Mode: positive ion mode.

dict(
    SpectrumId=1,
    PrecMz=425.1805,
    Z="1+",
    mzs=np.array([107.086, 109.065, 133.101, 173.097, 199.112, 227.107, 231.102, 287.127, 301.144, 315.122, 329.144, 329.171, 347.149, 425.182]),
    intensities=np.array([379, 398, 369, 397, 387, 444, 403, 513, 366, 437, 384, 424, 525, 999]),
    ann=["C8H11+", "C7H9O+", "C10H13+", "C12H13O+", "C14H15O+", "C15H15O2+ loss of C6H14O7", "C14H15O3+ loss of C7H14O6", "C17H19O4+ loss of C4H10O5", "C18H21O4+ loss of C3H8O5", "C18H19O5+ loss of C3H10O4", "", "", "C19H23O6+ loss of C2H6O3", "C21H29O9+ precursor"]
)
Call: The ion is C21H29O9+. Confidence 0.99. RT 7.6 min.

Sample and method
Source given for the study: environmental samples
Instrument: Q Exactive
Extract: solid phase extraction (PPL), methanol
Material: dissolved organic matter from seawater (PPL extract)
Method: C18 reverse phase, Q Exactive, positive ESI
Project: Lab ETNP 2017 and 2018
